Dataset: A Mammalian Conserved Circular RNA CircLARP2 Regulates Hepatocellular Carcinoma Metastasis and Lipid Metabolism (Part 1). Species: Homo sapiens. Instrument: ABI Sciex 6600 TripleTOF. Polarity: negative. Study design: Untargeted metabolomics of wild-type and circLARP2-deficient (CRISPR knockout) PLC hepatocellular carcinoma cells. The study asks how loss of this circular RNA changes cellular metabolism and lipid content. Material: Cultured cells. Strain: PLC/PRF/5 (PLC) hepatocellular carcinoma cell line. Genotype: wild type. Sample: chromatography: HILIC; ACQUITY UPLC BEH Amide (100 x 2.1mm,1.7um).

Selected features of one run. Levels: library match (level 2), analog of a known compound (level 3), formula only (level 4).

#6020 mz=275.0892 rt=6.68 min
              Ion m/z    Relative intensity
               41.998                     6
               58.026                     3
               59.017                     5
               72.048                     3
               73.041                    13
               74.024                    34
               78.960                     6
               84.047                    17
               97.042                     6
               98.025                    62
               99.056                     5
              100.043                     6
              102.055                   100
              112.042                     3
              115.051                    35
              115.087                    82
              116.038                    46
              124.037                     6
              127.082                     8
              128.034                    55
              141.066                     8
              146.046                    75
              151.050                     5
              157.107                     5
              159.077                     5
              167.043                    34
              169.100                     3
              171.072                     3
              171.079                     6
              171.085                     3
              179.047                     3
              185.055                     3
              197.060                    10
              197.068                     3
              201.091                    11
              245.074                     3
Ion formula C10H15N2O7-; adduct and structure open.
Peak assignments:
159.077 C6H11N2O3-
151.050 C7H7N2O2-
146.046 C5H8NO4-
141.066 C6H9N2O2-
128.034 C5H6NO3-
116.038 C7H4N2-•
115.087 C5H11N2O-
115.051 C4H7N2O2-
102.055 C4H8NO2-
99.056 C4H7N2O-
98.025 C4H4NO2-
84.047 C4H6NO-
74.024 C2H4NO2-
73.041 C2H5N2O-
41.998 CNO-

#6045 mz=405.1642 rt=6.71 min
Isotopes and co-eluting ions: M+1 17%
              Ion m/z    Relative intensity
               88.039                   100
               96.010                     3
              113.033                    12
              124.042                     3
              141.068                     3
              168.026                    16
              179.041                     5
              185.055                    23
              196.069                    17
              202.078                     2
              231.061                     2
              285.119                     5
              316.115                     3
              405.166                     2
Likely formula C15H26N4O9 ([M-H]-, ion C15H25N4O9-).
Chance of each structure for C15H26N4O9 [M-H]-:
CC(=O)NC1C(NC(=O)CC(N)C(=O)NC(C)C(=O)O)OC(CO)C(O)C1O (in silico), p=16%
not listed, p=84%

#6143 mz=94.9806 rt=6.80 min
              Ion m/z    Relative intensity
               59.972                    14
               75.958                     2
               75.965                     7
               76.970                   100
Ion formula CH3O3S-; adduct and structure open.
Peak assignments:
76.970 CHO2S- (loss of H2O)
Chance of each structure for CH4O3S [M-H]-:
Methanesulfonic acid, CS(=O)(=O)O, p=12%
hydroxymethanesulfinic acid, O=S(O)CO, p=4%
sulfanylmethanetriol, OC(O)(O)S, p=3%
not listed, p=81%

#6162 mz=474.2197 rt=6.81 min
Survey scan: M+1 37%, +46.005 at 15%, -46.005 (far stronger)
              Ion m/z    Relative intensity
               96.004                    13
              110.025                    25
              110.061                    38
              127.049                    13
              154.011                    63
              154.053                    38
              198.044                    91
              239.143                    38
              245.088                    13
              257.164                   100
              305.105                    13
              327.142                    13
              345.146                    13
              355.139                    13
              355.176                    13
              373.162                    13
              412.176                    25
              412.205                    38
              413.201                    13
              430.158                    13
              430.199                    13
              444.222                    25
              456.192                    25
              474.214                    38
Ion formula C19H32N5O9-; adduct and structure open. This ion alone may not settle the call.
Peak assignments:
430.158 C16H24N5O9- (loss of C3H8)
413.201 C18H29N4O7- (loss of CH3NO2)
373.162 C16H25N2O8-
345.146 C18H21N2O5-
198.044 C11H6N2O2-•
154.053 C10H6N2-•
110.061 C6H8NO-
110.025 C5H4NO2-

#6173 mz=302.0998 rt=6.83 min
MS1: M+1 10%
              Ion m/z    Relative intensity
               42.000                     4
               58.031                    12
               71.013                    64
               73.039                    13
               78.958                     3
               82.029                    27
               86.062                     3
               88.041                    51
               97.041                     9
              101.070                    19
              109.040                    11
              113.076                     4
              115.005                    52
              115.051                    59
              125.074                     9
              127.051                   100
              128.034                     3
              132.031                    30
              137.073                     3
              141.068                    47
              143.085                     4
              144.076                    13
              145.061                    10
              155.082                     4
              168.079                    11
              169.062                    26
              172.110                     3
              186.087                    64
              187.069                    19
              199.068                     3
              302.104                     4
Ion formula C11H16N3O7-; adduct and structure open.
Peak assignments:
186.087 C7H12N3O3-
169.062 C7H9N2O3-
168.079 C7H10N3O2-
145.061 C5H9N2O3-
144.076 C5H10N3O2-
132.031 C4H6NO4-
127.051 C5H7N2O2-
115.051 C4H7N2O2-
115.005 C4H3O4-
109.040 C5H5N2O-
97.041 C4H5N2O-
88.041 C3H6NO2-
82.029 C4H4NO-

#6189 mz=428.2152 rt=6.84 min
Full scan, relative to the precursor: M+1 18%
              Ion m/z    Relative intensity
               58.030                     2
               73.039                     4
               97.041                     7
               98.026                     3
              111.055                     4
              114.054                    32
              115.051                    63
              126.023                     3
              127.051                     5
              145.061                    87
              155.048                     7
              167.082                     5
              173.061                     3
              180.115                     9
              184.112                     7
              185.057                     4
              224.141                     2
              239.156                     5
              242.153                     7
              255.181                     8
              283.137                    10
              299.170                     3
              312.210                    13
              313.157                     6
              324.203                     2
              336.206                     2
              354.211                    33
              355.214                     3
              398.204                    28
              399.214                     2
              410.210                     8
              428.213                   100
Likely formula C18H31N5O7 ([M-H]-, ion C18H30N5O7-).
Peak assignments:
428.213 C18H30N5O7- (precursor)
398.204 C17H28N5O6- (loss of CH2O)
255.181 C12H23N4O2-
239.156 C16H19N2-
185.057 C7H9N2O4-
184.112 C13H14N-
180.115 C9H14N3O-
167.082 C8H11N2O2-
145.061 C5H9N2O3-
127.051 C5H7N2O2-
115.051 C4H7N2O2-
97.041 C4H5N2O-

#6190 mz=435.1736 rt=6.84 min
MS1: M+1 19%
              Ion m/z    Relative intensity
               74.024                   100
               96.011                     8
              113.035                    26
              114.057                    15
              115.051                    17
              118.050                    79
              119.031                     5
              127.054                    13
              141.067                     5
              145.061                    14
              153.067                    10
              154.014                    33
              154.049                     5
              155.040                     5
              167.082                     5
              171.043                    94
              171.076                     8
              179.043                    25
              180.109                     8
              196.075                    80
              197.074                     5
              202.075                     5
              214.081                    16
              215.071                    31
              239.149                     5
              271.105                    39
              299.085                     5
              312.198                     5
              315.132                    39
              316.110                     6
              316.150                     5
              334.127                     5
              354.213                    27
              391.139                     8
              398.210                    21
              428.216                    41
Likely formula C16H28N4O10 ([M-H]-, ion C16H27N4O10-).
Peak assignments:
316.150 C13H22N3O6-
299.085 C7H15N4O9-
215.071 C13H11O3-
171.043 C9H5N3O-•
167.082 C8H11N2O2-
154.014 C6H4NO4-
153.067 C7H9N2O2-
145.061 C5H9N2O3-
141.067 C6H9N2O2-
118.050 C4H8NO3-
115.051 C4H7N2O2-
113.035 C4H5N2O2-
74.024 C2H4NO2-
Chance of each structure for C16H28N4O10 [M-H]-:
CC(=O)NC1C(NC(=O)CC(N)C(=O)NC(C(=O)O)C(C)O)OC(CO)C(O)C1O (in silico), p=11%
not listed, p=89%

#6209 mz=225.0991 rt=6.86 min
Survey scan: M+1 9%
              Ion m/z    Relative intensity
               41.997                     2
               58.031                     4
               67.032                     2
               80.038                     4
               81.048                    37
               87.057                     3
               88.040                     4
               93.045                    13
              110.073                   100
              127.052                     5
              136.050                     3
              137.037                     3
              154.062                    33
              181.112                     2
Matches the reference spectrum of Carnosine. Formula C9H14N4O3, ion [M-H]-, structure n1c[nH]c(CC(N=C(O)CCN)C(=O)O)c1.
Peak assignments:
154.062 C6H8N3O2- (loss of C3H5NO)
136.050 C6H6N3O- (loss of C3H7NO2)
127.052 C5H7N2O2- (loss of C4H6N2O)
110.073 C5H8N3-
93.045 C5H5N2-
88.040 C3H6NO2-
87.057 C3H7N2O-

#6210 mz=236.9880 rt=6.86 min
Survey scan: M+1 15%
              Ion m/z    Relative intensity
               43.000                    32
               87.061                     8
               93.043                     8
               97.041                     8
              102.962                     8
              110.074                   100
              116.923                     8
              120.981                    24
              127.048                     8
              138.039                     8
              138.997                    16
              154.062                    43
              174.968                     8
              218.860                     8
Unassigned.

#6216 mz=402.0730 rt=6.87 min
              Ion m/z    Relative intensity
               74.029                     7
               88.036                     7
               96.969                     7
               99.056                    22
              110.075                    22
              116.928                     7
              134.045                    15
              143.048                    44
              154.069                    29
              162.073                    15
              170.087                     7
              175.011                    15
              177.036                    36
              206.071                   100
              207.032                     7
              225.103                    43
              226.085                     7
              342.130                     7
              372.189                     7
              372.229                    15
Level 4: C16H15F3N3O4S-.
Peak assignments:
206.071 C13H8N3-
143.048 C2H8FN2O4-
99.056 C4H7N2O-

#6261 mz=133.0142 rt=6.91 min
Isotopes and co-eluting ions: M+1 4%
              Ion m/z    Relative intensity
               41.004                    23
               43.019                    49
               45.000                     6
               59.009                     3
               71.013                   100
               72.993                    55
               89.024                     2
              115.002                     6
[M-H]-, C4H6O5, O=C(O)CC(O)C(=O)O, Malic acid [level 2] Stereochemistry is not determined.
Peak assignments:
89.024 C3H5O3- (loss of CO2)
72.993 C2HO3- (loss of C2H4O2)
71.013 C3H3O2- (loss of CH2O3)
43.019 C2H3O- (loss of C2H2O4)
41.004 C2HO- (loss of C2H4O4)

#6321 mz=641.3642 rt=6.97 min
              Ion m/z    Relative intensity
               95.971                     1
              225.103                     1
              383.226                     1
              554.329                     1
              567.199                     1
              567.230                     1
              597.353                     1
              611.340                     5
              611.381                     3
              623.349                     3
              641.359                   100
Not annotated.

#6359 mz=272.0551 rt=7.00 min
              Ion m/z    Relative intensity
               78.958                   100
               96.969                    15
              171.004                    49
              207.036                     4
Likely formula C7H16NO8P ([M-H]-, ion C7H15NO8P-).
Peak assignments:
96.969 H2O4P-
78.958 O3P-

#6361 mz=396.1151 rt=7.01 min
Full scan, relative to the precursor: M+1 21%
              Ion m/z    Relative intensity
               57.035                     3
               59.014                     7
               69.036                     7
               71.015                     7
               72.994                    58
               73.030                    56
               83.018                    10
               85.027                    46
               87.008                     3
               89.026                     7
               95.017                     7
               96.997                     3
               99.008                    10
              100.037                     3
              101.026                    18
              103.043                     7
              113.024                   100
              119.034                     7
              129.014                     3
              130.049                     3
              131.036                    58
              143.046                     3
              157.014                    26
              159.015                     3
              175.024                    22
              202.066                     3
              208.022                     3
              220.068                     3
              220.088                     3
Likely formula C14H23NO12 ([M-H]-, ion C14H22NO12-).
Peak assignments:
175.024 C6H7O6-
157.014 C6H5O5-
131.036 C5H7O4-
119.034 C4H7O4-
113.024 C5H5O3-
99.008 C4H3O3-
73.030 C3H5O2-
72.994 C2HO3-
59.014 C2H3O2-
Chance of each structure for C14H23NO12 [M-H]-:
beta-GlcpA-(1->3)-GalpNAc, CC(=O)NC1C(O)OC(CO)C(O)C1OC1OC(C(=O)O)C(O)C(O)C1O, p=10%
alpha-GlcNAc-(1->4)-GlcA, CC(=O)NC1C(OC2C(C(=O)O)OC(O)C(O)C2O)OC(CO)C(O)C1O, p=8%
not listed, p=82%

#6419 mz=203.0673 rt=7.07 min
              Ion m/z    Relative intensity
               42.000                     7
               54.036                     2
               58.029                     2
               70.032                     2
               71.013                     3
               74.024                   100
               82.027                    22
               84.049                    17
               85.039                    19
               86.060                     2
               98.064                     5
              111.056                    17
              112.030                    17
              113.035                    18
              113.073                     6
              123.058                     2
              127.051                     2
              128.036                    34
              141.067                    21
Ion formula C7H11N2O5-; adduct and structure open.
Peak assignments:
141.067 C6H9N2O2- (loss of CH2O3)
128.036 C5H6NO3- (loss of C2H5NO2)
113.035 C4H5N2O2- (loss of C3H6O3)
111.056 C5H7N2O- (loss of C2H4O4)
74.024 C2H4NO2-
42.000 CNO-

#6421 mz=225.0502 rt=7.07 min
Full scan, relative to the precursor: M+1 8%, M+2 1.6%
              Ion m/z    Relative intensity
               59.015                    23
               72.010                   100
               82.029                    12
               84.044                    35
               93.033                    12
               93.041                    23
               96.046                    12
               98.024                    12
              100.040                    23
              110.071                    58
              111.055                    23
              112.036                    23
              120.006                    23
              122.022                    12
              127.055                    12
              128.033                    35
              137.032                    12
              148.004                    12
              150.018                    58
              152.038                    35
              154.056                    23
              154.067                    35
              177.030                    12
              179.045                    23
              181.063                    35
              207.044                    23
Ion formula C7H10N2NaO5-; adduct and structure open. This ion alone may not settle the call.
Peak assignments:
150.018 C5H5NNaO3- (loss of C2H5NO2)
137.032 C4H6N2NaO2- (loss of C3H4O3)
128.033 C3H7NNaO3- (loss of C4H3NO2)
122.022 C4H5NNaO2-
120.006 C4H3NNaO2-
111.055 C3H8N2NaO-
100.040 C4H6NO2-
96.046 C5H6NO-
93.033 C4H6NaO-
84.044 C2H7NNaO-
82.029 C4H4NO-
72.010 C2H2NO2-
59.015 C2H3O2-

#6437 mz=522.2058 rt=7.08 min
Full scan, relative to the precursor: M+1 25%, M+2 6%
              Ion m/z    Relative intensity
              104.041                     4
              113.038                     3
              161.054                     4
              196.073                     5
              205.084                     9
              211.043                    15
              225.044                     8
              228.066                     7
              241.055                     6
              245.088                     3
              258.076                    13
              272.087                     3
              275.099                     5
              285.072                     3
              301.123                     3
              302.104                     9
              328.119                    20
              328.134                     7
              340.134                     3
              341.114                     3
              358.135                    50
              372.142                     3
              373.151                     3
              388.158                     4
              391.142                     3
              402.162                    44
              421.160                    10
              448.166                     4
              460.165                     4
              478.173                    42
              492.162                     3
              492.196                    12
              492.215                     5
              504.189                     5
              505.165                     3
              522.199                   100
No confident match or formula.

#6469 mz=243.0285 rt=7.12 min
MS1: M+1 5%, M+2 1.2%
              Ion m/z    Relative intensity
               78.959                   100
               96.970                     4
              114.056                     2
Likely formula C6H13O8P ([M-H]-, ion C6H12O8P-).
Peak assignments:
78.959 O3P-
